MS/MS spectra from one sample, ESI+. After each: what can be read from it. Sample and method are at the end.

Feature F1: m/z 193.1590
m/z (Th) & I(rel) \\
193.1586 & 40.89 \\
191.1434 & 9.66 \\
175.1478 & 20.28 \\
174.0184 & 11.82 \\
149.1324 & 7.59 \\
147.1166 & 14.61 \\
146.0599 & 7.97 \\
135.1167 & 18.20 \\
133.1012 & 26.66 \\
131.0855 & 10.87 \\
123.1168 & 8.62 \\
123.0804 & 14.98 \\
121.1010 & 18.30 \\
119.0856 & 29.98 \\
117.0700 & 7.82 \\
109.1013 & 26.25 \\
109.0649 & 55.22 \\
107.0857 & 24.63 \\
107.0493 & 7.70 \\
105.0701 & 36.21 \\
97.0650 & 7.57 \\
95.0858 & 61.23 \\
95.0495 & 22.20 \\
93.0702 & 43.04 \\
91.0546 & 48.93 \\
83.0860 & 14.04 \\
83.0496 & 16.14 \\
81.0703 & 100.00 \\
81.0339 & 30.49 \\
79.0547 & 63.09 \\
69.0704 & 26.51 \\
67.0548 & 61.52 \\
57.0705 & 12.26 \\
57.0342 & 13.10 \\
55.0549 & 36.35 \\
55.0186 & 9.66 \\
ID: Composition C13H21O+; not identified further. Confidence 1.00. Eluted at 5 s.
Fragment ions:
55.0186: C3H3O+
55.0549: C4H7+
57.0342: C3H5O+
57.0705: C4H9+
67.0548: C5H7+
69.0704: C5H9+
79.0547: C6H7+
81.0339: C5H5O+
81.0703: C6H9+
83.0496: C5H7O+
83.0860: C6H11+
91.0546: C7H7+
93.0702: C7H9+
95.0495: C6H7O+ (loss of C7H14)
95.0858: C7H11+ (loss of C6H10O)
97.0650: C6H9O+ (loss of C7H12)
105.0701: C8H9+ (loss of C5H12O)
107.0493: C7H7O+ (loss of C6H14)
107.0857: C8H11+ (loss of C5H10O)
109.0649: C7H9O+ (loss of C6H12)
109.1013: C8H13+ (loss of C5H8O)
119.0856: C9H11+ (loss of C4H10O)
121.1010: C9H13+ (loss of C4H8O)
123.0804: C8H11O+ (loss of C5H10)
123.1168: C9H15+ (loss of C4H6O)
131.0855: C10H11+ (loss of C3H10O)
133.1012: C10H13+ (loss of C3H8O)
135.1167: C10H15+ (loss of C3H6O)
147.1166: C11H15+ (loss of C2H6O)
149.1324: C11H17+ (loss of C2H4O)
175.1478: C13H19+ (loss of H2O)
193.1586: precursor

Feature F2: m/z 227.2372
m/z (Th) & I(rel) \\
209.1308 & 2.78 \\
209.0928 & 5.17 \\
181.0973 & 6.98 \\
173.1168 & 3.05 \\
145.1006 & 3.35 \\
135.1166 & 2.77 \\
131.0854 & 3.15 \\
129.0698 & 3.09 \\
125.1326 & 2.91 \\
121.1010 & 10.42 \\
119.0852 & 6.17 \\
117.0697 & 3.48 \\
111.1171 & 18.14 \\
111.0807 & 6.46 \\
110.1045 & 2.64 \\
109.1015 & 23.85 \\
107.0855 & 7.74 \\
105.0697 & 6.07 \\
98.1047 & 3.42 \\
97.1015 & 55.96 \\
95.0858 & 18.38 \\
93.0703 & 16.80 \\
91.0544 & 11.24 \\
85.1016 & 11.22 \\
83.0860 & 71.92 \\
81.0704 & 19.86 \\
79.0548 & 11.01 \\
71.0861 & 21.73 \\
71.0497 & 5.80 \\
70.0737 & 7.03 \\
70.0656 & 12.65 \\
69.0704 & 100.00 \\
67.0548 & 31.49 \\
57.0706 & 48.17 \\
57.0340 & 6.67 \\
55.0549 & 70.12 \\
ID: C15H31O+ fits the precursor and fragments; [M+H]+ of C15H30O. Structure not assigned. Eluted at 5 s.
Fragment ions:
55.0549: C4H7+
57.0340: C3H5O+
57.0706: C4H9+
67.0548: C5H7+
69.0704: C5H9+
71.0497: C4H7O+
71.0861: C5H11+
81.0704: C6H9+
83.0860: C6H11+
85.1016: C6H13+
95.0858: C7H11+
97.1015: C7H13+
109.1015: C8H13+
111.1171: C8H15+

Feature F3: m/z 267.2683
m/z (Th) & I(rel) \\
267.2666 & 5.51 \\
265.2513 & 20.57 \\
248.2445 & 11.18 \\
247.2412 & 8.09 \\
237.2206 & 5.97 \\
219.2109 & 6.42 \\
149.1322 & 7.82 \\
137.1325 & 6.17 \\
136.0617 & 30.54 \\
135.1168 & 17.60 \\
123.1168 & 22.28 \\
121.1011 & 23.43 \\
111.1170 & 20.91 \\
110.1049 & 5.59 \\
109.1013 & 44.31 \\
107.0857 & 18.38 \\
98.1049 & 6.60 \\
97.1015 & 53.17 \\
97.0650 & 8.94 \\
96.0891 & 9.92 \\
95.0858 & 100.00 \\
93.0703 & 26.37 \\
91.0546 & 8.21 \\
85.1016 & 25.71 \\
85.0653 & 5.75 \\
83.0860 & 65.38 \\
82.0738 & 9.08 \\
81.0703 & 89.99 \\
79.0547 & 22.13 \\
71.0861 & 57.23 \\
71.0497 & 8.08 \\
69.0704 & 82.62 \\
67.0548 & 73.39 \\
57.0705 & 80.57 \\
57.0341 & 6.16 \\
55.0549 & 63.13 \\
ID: Composition C18H35O+; not identified further. Confidence 1.00. Eluted at 5 s.
Fragment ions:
55.0549: C4H7+
57.0341: C3H5O+
57.0705: C4H9+
67.0548: C5H7+
69.0704: C5H9+
71.0497: C4H7O+
71.0861: C5H11+
79.0547: C6H7+
81.0703: C6H9+
83.0860: C6H11+
85.0653: C5H9O+
85.1016: C6H13+
93.0703: C7H9+
95.0858: C7H11+
97.0650: C6H9O+
97.1015: C7H13+
107.0857: C8H11+
109.1013: C8H13+
111.1170: C8H15+
121.1011: C9H13+
123.1168: C9H15+
135.1168: C10H15+
137.1325: C10H17+
219.2109: C16H27+ (loss of C2H8O)
267.2666: precursor

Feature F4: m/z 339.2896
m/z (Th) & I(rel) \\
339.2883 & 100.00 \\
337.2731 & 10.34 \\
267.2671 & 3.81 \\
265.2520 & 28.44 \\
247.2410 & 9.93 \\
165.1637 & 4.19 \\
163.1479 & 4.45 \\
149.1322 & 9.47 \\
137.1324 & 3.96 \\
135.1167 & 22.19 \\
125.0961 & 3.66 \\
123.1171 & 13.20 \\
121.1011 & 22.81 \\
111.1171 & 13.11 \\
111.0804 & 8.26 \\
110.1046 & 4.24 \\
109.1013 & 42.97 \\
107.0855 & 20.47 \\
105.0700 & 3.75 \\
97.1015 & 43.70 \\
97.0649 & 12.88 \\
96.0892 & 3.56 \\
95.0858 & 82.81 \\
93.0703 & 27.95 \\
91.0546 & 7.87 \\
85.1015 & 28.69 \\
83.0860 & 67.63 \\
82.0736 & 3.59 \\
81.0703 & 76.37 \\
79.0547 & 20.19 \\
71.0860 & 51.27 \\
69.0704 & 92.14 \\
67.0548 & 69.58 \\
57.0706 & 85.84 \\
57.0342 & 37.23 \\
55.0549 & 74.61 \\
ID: Composition C21H39O3+; not identified further. Likely class: Glycerolipids. Confidence 1.00. Eluted at 8 s.
Fragment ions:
55.0549: C4H7+
57.0342: C3H5O+
57.0706: C4H9+
67.0548: C5H7+
69.0704: C5H9+
71.0860: C5H11+
79.0547: C6H7+
81.0703: C6H9+
83.0860: C6H11+
85.1015: C6H13+
91.0546: C7H7+
93.0703: C7H9+
95.0858: C7H11+
97.0649: C6H9O+
97.1015: C7H13+
105.0700: C8H9+
107.0855: C8H11+
109.1013: C8H13+
111.0804: C7H11O+
111.1171: C8H15+
121.1011: C9H13+
123.1171: C9H15+
135.1167: C10H15+
137.1324: C10H17+
149.1322: C11H17+
163.1479: C12H19+
165.1637: C12H21+
265.2520: C18H33O+ (loss of C3H6O2)
339.2883: precursor

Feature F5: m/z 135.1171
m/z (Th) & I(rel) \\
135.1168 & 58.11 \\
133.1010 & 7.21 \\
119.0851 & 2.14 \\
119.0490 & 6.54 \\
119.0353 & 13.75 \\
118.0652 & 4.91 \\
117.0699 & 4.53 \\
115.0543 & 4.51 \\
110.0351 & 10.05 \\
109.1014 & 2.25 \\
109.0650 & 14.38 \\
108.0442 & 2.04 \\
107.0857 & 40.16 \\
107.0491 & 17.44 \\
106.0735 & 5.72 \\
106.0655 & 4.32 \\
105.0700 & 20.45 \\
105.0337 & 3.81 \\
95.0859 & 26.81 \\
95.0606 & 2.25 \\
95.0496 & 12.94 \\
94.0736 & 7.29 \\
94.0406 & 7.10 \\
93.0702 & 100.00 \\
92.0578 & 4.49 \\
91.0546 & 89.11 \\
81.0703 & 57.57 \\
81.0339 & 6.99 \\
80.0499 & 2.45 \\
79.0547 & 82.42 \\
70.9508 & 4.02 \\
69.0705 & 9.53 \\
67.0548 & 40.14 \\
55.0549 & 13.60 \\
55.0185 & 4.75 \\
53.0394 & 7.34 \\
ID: Composition C10H15+; not identified further. Confidence 1.00. Eluted at 3 s.
Fragment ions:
53.0394: C4H5+ (loss of C6H10)
55.0549: C4H7+ (loss of C6H8)
67.0548: C5H7+ (loss of C5H8)
69.0705: C5H9+ (loss of C5H6)
79.0547: C6H7+ (loss of C4H8)
81.0703: C6H9+ (loss of C4H6)
91.0546: C7H7+ (loss of C3H8)
93.0702: C7H9+ (loss of C3H6)
95.0859: C7H11+ (loss of C3H4)
105.0700: C8H9+ (loss of C2H6)
107.0857: C8H11+ (loss of C2H4)
135.1168: precursor

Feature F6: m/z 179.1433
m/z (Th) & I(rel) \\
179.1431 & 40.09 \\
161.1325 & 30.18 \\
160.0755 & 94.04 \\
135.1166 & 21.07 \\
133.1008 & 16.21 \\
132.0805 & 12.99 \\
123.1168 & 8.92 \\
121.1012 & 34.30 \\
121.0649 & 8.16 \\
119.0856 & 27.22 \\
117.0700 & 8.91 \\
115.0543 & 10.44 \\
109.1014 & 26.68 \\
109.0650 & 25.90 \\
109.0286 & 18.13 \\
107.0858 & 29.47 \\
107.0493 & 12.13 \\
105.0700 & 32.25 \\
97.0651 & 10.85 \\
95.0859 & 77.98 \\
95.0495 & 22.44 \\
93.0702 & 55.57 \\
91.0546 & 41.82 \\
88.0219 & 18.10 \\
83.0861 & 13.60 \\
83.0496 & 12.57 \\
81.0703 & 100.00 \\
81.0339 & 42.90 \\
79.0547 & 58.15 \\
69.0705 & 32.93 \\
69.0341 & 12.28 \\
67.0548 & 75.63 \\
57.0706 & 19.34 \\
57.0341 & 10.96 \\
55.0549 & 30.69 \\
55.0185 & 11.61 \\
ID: Composition C12H19O+; not identified further. Confidence 1.00. Eluted at 6 s.
Fragment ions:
55.0185: C3H3O+
55.0549: C4H7+
57.0341: C3H5O+
57.0706: C4H9+
67.0548: C5H7+
69.0341: C4H5O+
69.0705: C5H9+
79.0547: C6H7+
81.0339: C5H5O+ (loss of C7H14)
81.0703: C6H9+ (loss of C6H10O)
83.0496: C5H7O+ (loss of C7H12)
83.0861: C6H11+ (loss of C6H8O)
91.0546: C7H7+ (loss of C5H12O)
93.0702: C7H9+ (loss of C5H10O)
95.0495: C6H7O+ (loss of C6H12)
95.0859: C7H11+ (loss of C5H8O)
97.0651: C6H9O+ (loss of C6H10)
105.0700: C8H9+ (loss of C4H10O)
107.0493: C7H7O+ (loss of C5H12)
107.0858: C8H11+ (loss of C4H8O)
109.0650: C7H9O+ (loss of C5H10)
109.1014: C8H13+ (loss of C4H6O)
117.0700: C9H9+ (loss of C3H10O)
119.0856: C9H11+ (loss of C3H8O)
121.0649: C8H9O+ (loss of C4H10)
121.1012: C9H13+ (loss of C3H6O)
123.1168: C9H15+ (loss of C3H4O)
133.1008: C10H13+ (loss of C2H6O)
135.1166: C10H15+ (loss of C2H4O)
161.1325: C12H17+ (loss of H2O)
179.1431: precursor

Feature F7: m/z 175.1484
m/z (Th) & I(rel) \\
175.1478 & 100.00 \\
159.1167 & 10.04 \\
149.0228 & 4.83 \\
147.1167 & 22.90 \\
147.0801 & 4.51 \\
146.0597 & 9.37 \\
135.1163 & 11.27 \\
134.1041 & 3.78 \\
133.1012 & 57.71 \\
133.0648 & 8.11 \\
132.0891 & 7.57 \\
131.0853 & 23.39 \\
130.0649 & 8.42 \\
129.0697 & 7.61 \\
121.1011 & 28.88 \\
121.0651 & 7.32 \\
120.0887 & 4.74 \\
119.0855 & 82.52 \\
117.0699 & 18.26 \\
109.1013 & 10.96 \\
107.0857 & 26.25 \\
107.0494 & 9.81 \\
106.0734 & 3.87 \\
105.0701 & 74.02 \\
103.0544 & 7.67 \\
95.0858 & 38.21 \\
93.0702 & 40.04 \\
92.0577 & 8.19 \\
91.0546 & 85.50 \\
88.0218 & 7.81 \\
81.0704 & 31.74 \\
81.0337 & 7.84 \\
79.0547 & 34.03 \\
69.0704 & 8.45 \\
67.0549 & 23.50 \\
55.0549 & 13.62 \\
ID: Composition C13H19+; not identified further. Confidence 1.00. Eluted at 6 s.
Fragment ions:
55.0549: C4H7+
67.0549: C5H7+
69.0704: C5H9+
79.0547: C6H7+ (loss of C7H12)
81.0704: C6H9+ (loss of C7H10)
91.0546: C7H7+ (loss of C6H12)
93.0702: C7H9+ (loss of C6H10)
95.0858: C7H11+ (loss of C6H8)
103.0544: C8H7+ (loss of C5H12)
105.0701: C8H9+ (loss of C5H10)
107.0857: C8H11+ (loss of C5H8)
109.1013: C8H13+ (loss of C5H6)
117.0699: C9H9+ (loss of C4H10)
119.0855: C9H11+ (loss of C4H8)
121.1011: C9H13+ (loss of C4H6)
131.0853: C10H11+ (loss of C3H8)
133.1012: C10H13+ (loss of C3H6)
135.1163: C10H15+ (loss of C3H4)
147.1167: C11H15+ (loss of C2H4)
159.1167: C12H15+ (loss of CH4)
175.1478: precursor

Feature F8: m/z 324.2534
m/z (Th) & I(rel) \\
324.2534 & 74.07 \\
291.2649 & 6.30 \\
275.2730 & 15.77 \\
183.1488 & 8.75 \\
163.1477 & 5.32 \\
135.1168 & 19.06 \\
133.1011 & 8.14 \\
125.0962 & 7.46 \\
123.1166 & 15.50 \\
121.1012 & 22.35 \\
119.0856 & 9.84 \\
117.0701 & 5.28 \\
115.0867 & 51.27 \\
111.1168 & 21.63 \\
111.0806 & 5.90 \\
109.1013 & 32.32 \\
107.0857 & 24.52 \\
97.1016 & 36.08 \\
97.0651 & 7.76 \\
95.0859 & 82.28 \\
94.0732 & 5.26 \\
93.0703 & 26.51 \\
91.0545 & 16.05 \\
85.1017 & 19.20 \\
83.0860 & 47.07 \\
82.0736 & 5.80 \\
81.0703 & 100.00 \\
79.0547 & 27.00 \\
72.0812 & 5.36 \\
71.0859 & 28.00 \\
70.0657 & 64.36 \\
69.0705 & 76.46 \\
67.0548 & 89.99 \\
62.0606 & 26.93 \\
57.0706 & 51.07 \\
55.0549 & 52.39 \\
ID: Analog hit: FA 16:1 | [M+H-H2O]+ | delta +87.0320 | +C3H5NO2. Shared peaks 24, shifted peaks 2. Ion formula C19H34NO3+. Treat the relationship as a lead only. Eluted at 10 s.
Fragment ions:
55.0549: C4H7+
57.0706: C4H9+
67.0548: C5H7+
69.0705: C5H9+
71.0859: C5H11+
79.0547: C6H7+
81.0703: C6H9+
83.0860: C6H11+
85.1017: C6H13+
93.0703: C7H9+
95.0859: C7H11+
97.0651: C6H9O+
97.1016: C7H13+
107.0857: C8H11+
109.1013: C8H13+
111.0806: C7H11O+
111.1168: C8H15+
121.1012: C9H13+
123.1166: C9H15+
125.0962: C8H13O+
135.1168: C10H15+
163.1477: C12H19+
324.2534: precursor

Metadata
Source: Mus musculus
MS platform: Q Exactive Plus
Material: large intestine tissue
Treatment: none (uninfected)
Intestine segment position: A
Time: 10 days of treatment
Health: uninfected
Project: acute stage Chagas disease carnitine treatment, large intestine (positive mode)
